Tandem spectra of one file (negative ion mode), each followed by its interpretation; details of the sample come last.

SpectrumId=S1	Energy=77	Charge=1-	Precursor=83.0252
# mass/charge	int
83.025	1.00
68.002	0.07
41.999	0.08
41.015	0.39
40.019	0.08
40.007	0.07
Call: Ion C3H3N2O-, likely [M-H]- of C3H4N2O; structure open. Retention time: 17.7 min.
Peaks:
40.019 C2H2N- (HNCO lost)
41.999 CNO- (C2H3N lost)
68.002 C2N2O-•
83.025 C3H3N2O- precursor
Structure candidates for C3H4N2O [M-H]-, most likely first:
N-cyanoacetamide, CC(=O)NC#N, p=31%
none of these, p=69%

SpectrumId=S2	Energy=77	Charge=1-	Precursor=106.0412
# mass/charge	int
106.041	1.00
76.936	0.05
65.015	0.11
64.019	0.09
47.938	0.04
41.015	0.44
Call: Composition C5H4N3-; not identified further. Retention time: 17.7 min.
Peaks:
64.019 C4H2N- (CH2N2 lost)
65.015 C3HN2- (C2H3N lost)
106.041 C5H4N3- precursor

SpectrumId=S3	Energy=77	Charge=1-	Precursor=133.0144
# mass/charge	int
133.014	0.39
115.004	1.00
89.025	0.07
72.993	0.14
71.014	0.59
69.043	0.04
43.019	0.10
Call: Level 2: Malic acid | C4H6O5 | [M-H]- | C(=O)(O)C(O)CC(=O)O. Compound class: Hydroxy acids and derivatives. Retention time: 17.7 min.
Peaks:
43.019 C2H3O- (C2H2O4 lost)
71.014 C3H3O2- (CH2O3 lost)
72.993 C2HO3- (C2H4O2 lost)
89.025 C3H5O3- (CO2 lost)
115.004 C4H3O4- (H2O lost)
133.014 C4H5O5- precursor

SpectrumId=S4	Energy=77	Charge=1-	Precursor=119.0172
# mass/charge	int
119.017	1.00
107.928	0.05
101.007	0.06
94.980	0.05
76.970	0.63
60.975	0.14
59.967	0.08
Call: Ion formula probably C4H7O2S-. Class: Sulfonyls. Retention time: 17.7 min.
Peaks:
60.975 CHOS- (C3H6O lost)
76.970 CHO2S- (C3H6 lost)
101.007 C4H5OS- (H2O lost)
119.017 C4H7O2S- precursor

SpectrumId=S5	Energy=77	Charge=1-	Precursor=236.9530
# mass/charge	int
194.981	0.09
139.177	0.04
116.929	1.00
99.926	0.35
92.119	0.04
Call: Not annotated. Retention time: 17.7 min.

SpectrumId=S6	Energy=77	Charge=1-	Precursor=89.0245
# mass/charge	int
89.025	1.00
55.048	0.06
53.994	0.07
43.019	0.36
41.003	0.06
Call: Composition C3H5O3-; not identified further. Retention time: 17.7 min.
Peaks:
41.003 C2HO- (CH4O2 lost)
43.019 C2H3O- (CH2O2 lost)
89.025 C3H5O3- precursor

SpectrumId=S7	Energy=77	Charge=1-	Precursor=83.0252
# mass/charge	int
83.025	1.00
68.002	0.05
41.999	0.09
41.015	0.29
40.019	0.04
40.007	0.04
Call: Ion C3H3N2O-, likely [M-H]- of C3H4N2O; structure open. Retention time: 17.7 min.
Peaks:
40.019 C2H2N- (HNCO lost)
41.999 CNO- (C2H3N lost)
68.002 C2N2O-•
83.025 C3H3N2O- precursor
Structure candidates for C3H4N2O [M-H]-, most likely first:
N-cyanoacetamide, CC(=O)NC#N, p=31%
none of these, p=69%

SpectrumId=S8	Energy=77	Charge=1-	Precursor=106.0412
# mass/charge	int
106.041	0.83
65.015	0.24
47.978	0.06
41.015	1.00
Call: Ion C5H4N3-, likely [M-H]- of C5H5N3; structure open. Retention time: 17.8 min.
Peaks:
65.015 C3HN2- (C2H3N lost)
106.041 C5H4N3- precursor

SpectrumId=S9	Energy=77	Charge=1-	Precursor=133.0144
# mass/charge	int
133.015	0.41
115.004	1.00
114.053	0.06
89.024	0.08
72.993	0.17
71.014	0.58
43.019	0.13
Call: C4H6O5, seen as [M-H]-. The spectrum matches Malic acid, O=C(O)CC(O)C(=O)O (MSI level 2). (Organic acids and derivatives > Hydroxy acids and derivatives). Retention time: 17.8 min.
Peaks:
43.019 C2H3O- (C2H2O4 lost)
71.014 C3H3O2- (CH2O3 lost)
72.993 C2HO3- (C2H4O2 lost)
89.024 C3H5O3- (CO2 lost)
115.004 C4H3O4- (H2O lost)
133.015 C4H5O5- precursor

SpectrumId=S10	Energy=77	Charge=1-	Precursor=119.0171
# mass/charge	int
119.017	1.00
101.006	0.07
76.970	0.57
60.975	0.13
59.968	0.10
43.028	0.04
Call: Ion formula probably C4H7O2S-. Class: Sulfonyls. Retention time: 17.8 min.
Peaks:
60.975 CHOS- (C3H6O lost)
76.970 CHO2S- (C3H6 lost)
101.006 C4H5OS- (H2O lost)
119.017 C4H7O2S- precursor

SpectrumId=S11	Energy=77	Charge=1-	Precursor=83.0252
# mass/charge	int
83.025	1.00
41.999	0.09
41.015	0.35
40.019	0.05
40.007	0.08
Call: Ion C3H3N2O-, likely [M-H]- of C3H4N2O; structure open. Retention time: 17.8 min.
Peaks:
40.019 C2H2N- (HNCO lost)
41.999 CNO- (C2H3N lost)
83.025 C3H3N2O- precursor
Structure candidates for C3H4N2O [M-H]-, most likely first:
N-cyanoacetamide, CC(=O)NC#N, p=31%
none of these, p=69%

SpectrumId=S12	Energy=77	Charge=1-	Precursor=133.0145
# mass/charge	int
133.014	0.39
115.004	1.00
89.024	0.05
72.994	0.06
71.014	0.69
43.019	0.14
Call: Malic acid, C4H6O5, [M-H]-, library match (level 2). SMILES O=C(O)CC(O)C(=O)O. Compound class: Hydroxy acids and derivatives. Retention time: 17.8 min.
Peaks:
43.019 C2H3O- (C2H2O4 lost)
71.014 C3H3O2- (CH2O3 lost)
72.994 C2HO3- (C2H4O2 lost)
89.024 C3H5O3- (CO2 lost)
115.004 C4H3O4- (H2O lost)
133.014 C4H5O5- precursor

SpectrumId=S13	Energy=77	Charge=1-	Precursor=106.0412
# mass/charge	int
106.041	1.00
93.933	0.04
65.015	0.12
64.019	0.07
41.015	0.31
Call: Composition C5H4N3-; not identified further. Retention time: 17.8 min.
Peaks:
64.019 C4H2N- (CH2N2 lost)
65.015 C3HN2- (C2H3N lost)
106.041 C5H4N3- precursor

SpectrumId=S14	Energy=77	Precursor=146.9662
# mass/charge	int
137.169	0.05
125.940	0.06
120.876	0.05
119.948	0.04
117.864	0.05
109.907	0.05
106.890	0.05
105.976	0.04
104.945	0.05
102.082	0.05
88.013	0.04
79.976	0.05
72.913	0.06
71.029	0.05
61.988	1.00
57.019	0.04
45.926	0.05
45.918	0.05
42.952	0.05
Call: No annotation. Retention time: 17.8 min.

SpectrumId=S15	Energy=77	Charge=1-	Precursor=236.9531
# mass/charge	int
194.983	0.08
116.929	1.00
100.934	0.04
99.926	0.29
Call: Unassigned. Retention time: 17.9 min.

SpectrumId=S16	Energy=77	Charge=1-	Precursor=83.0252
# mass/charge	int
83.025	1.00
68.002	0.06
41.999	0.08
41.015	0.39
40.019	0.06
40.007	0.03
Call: Ion C3H3N2O-, likely [M-H]- of C3H4N2O; structure open. Retention time: 17.9 min.
Peaks:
40.019 C2H2N- (HNCO lost)
41.999 CNO- (C2H3N lost)
68.002 C2N2O-•
83.025 C3H3N2O- precursor
Structure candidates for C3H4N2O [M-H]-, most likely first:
N-cyanoacetamide, CC(=O)NC#N, p=31%
none of these, p=69%

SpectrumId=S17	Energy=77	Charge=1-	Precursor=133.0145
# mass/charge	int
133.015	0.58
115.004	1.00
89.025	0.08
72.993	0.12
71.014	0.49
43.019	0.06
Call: Putatively Malic acid (C4H6O5, [M-H]-): C(=O)(O)CC(O)C(=O)O. (Organic acids and derivatives > Hydroxy acids and derivatives). Retention time: 17.9 min.
Peaks:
43.019 C2H3O- (C2H2O4 lost)
71.014 C3H3O2- (CH2O3 lost)
72.993 C2HO3- (C2H4O2 lost)
89.025 C3H5O3- (CO2 lost)
115.004 C4H3O4- (H2O lost)
133.015 C4H5O5- precursor

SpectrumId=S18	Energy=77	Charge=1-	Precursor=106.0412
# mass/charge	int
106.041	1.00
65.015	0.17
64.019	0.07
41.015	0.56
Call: Ion C5H4N3-, likely [M-H]- of C5H5N3; structure open. Retention time: 17.9 min.
Peaks:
64.019 C4H2N- (CH2N2 lost)
65.015 C3HN2- (C2H3N lost)
106.041 C5H4N3- precursor
Structure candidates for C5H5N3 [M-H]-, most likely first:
5-ethynyl-1H-imidazol-2-amine, C#Cc1cnc(N)[nH]1, p=10%
CC(CC#N)=NC#N (in silico), p=4%
none of these, p=86%

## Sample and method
Organism or sample type: Escherichia coli
MS platform: Thermo Orbitrap Exploris 240
Material: bacterial cell pellet
Strain: clinical isolate
Time: 0 h
Dose: 4x MIC
Project: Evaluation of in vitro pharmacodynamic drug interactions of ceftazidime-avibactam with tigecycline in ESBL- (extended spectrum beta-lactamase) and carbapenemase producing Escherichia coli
